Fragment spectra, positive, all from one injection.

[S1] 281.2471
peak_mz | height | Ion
55.0545 | 295 | C4H7+
57.0701 | 332 | C4H9+
69.0699 | 875 | C5H9+
81.0698 | 538 | C6H9+
83.0854 | 821 | C6H11+ loss of C12H22O2
95.0854 | 480 | C7H11+ loss of C11H22O2
97.1011 | 999 | C7H13+ loss of C11H20O2
109.1011 | 480 | C8H13+ loss of C10H20O2
111.1167 | 413 | C8H15+ loss of C10H18O2
123.1167 | 252 | C9H15+ loss of C9H18O2
133.1010 | 304 | C10H13+ loss of C8H20O2
147.1168 | 269 | C11H15+ loss of C7H18O2
245.2261 | 752 | C18H29+ loss of 2 H2O
263.2366 | 639 | C18H31O+ loss of H2O
-> The ion is C18H33O2+. It comes off at 0.2 min.

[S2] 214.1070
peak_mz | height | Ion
57.0701 | 103 | C4H9+ loss of C6H7NO4
85.0646 | 64 | C5H9O+ loss of C5H7NO3
86.0962 | 81 | C5H12N+ loss of C5H4O4
102.0184 | 26 | 
129.0907 | 25 | 
154.0860 | 26 | 
172.0964 | 999 | C8H14NO3+ loss of C2H2O
173.1000 | 43 | 
214.1069 | 166 | C10H16NO4+ precursor
-> The ion is C10H16NO4+. Possibly formed in the source. It comes off at 0.2 min.

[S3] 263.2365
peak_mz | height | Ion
67.0542 | 211 | C5H7+ loss of C13H24O
81.0698 | 418 | C6H9+ loss of C12H22O
95.0854 | 439 | C7H11+ loss of C11H20O
109.1011 | 342 | C8H13+ loss of C10H18O
121.1010 | 148 | 
123.1166 | 175 | C9H15+ loss of C9H16O
133.1010 | 165 | C10H13+ loss of C8H18O
135.1166 | 124 | C10H15+ loss of C8H16O
147.1166 | 128 | C11H15+ loss of C7H16O
149.1322 | 115 | C11H17+ loss of C7H14O
161.1322 | 131 | C12H17+ loss of C6H14O
175.1478 | 112 | C13H19+ loss of C5H12O
245.2259 | 525 | C18H29+ loss of H2O
263.2365 | 999 | C18H31O+ precursor
-> The ion is C18H31O+. Likely class: Fatty Acyls. It comes off at 0.2 min.

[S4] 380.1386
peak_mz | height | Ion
91.0541 | 261 | C7H7+ benzyl/tropylium
92.0576 | 10 | 
132.0806 | 490 | C9H10N+
133.0842 | 25 | 
146.0235 | 22 | 
204.0805 | 11 | C15H10N+ loss of C9H8N2O2
249.0655 | 14 | C15H9N2O2+ loss of C9H9N
307.1226 | 12 | C22H15N2+ loss of C2H3NO2
321.1015 | 17 | C22H13N2O+ loss of C2H5NO
323.1173 | 319 | C22H15N2O+ loss of C2H3NO
324.1203 | 54 | 
339.1115 | 22 | C22H15N2O2+ loss of C2H3N
349.0966 | 21 | C23H13N2O2+ loss of CH5N
380.1386 | 999 | C24H18N3O2+ precursor
-> C24H17N3O2, seen as [M+H]+. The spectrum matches Benzomalvin B, CN1C(=O)c2ccccc2-n2c(nc3ccccc3c2=O)C1=Cc1ccccc1 (MSI level 2). It comes off at 0.3 min.

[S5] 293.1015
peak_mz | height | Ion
193.0015 | 32 | 
197.0597 | 36 | C13H9O2+ loss of C2H8O4
201.0907 | 92 | C13H13O2+ loss of C2H4O4
203.1062 | 31 | C13H15O2+ loss of C2H2O4
211.0746 | 40 | C14H11O2+ loss of CH6O4
213.0904 | 55 | C14H13O2+ loss of CH4O4
229.0855 | 244 | C14H13O3+ loss of CH2O2 + H2O
231.1003 | 46 | C14H15O3+ loss of CH2O3
239.0698 | 73 | C15H11O3+ loss of 3 H2O
243.0650 | 31 | 
257.0804 | 999 | C15H13O4+ loss of 2 H2O
258.0840 | 83 | 
275.0910 | 304 | C15H15O5+ loss of H2O
293.1059 | 42 | 
-> C15H16O6, [M+H]+: Altenuene or an isomer (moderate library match). COc1cc(O)c2c(c1)C1=CC(O)C(O)CC1(C)OC2=O. It comes off at 0.3 min.

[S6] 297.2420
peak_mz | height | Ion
67.0543 | 707 | C5H7+
69.0699 | 443 | C5H9+
71.0855 | 899 | C5H11+
81.0698 | 973 | C6H9+
83.0853 | 418 | C6H11+
95.0854 | 939 | C7H11+
99.0803 | 856 | C6H11O+ loss of C12H22O2
107.0853 | 350 | C8H11+ loss of C10H22O3
109.1011 | 581 | C8H13+ loss of C10H20O3
135.1165 | 413 | C10H15+ loss of C8H18O3
139.0726 | 612 | 
147.1167 | 339 | C11H15+ loss of C7H18O3
224.9984 | 355 | 
279.2312 | 999 | C18H31O2+ loss of H2O
-> The ion is C18H33O3+. It comes off at 0.3 min.

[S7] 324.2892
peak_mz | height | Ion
62.0602 | 999 | C2H8NO+
67.0544 | 94 | C5H7+
81.0698 | 169 | C6H9+
95.0853 | 159 | C7H11+
165.0658 | 93 | 
179.0127 | 122 | 
210.9476 | 141 | 
212.9715 | 202 | 
226.9510 | 274 | 
230.9822 | 145 | 
244.9976 | 293 | 
276.9948 | 143 | 
301.0602 | 85 | 
324.2897 | 118 | C20H38NO2+ precursor
-> Level 3: NAE 18:2 | C20H37NO2 | [M+H]+. It comes off at 0.4 min.

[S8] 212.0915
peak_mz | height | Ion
57.0701 | 999 | C4H9+ loss of C6H5NO4
70.0651 | 84 | C4H8N+ loss of C6H6O4
85.0647 | 135 | C5H9O+ loss of C5H5NO3
128.0340 | 128 | C5H6NO3+ loss of C5H8O
139.0726 | 43 | 
140.0341 | 31 | 
151.0728 | 52 | 
152.0703 | 190 | C8H10NO2+ loss of C2H4O2
156.0651 | 40 | C7H10NO3+ loss of C3H4O
165.0656 | 63 | 
170.0808 | 210 | C8H12NO3+ loss of C2H2O
194.0800 | 60 | C10H12NO3+ loss of H2O
195.0765 | 125 | 
212.0904 | 95 | C10H14NO4+ precursor
-> The ion is C10H14NO4+. It comes off at 0.4 min.

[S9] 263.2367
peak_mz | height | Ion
67.0542 | 262 | C5H7+ loss of C13H24O
81.0698 | 553 | C6H9+ loss of C12H22O
95.0854 | 607 | C7H11+ loss of C11H20O
109.1010 | 431 | C8H13+ loss of C10H18O
119.0854 | 165 | C9H11+ loss of C9H20O
121.1010 | 186 | 
123.1166 | 201 | C9H15+ loss of C9H16O
133.1009 | 197 | C10H13+ loss of C8H18O
135.1167 | 145 | C10H15+ loss of C8H16O
147.1166 | 191 | C11H15+ loss of C7H16O
149.1323 | 155 | C11H17+ loss of C7H14O
161.1322 | 160 | C12H17+ loss of C6H14O
245.2259 | 546 | C18H29+ loss of H2O
263.2365 | 999 | C18H31O+ precursor
-> The ion is C18H31O+. Likely class: Fatty Acyls. It comes off at 0.4 min.

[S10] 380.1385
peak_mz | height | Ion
91.0541 | 459 | C7H7+ benzyl/tropylium
120.0443 | 17 | C7H6NO+
132.0806 | 772 | C9H10N+
133.0841 | 38 | 
146.0233 | 24 | 
204.0806 | 17 | C15H10N+ loss of C9H8N2O2
249.0664 | 22 | C15H9N2O2+ loss of C9H9N
307.1217 | 20 | C22H15N2+ loss of C2H3NO2
321.1017 | 18 | C22H13N2O+ loss of C2H5NO
323.1172 | 310 | C22H15N2O+ loss of C2H3NO
324.1211 | 50 | 
339.1110 | 19 | 
349.0957 | 25 | C23H13N2O2+ loss of CH5N
380.1385 | 999 | C24H18N3O2+ precursor
-> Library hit: Benzomalvin B; C24H17N3O2; [M+H]+; CN1C(=O)c2ccccc2-n2c(nc3ccccc3c2=O)C1=Cc1ccccc1. It comes off at 0.5 min.

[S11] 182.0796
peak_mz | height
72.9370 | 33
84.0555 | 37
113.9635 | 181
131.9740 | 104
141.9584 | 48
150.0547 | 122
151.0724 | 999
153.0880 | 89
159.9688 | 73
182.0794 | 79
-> No annotation. It comes off at 0.5 min.

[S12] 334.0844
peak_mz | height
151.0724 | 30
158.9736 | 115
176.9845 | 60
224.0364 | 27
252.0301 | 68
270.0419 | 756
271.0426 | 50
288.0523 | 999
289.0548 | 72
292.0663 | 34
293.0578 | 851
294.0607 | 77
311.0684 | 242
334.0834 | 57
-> Not annotated. It comes off at 0.5 min.

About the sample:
Organism: Alternaria
Instrument: Q Exactive
Extract: ethyl acetate
Method: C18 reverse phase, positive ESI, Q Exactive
Material: fungal culture extract
Time: 3 weeks
Title: Chemical and Genetic Fungal Diversity
Keywords: LCMS, ALTERNARIA
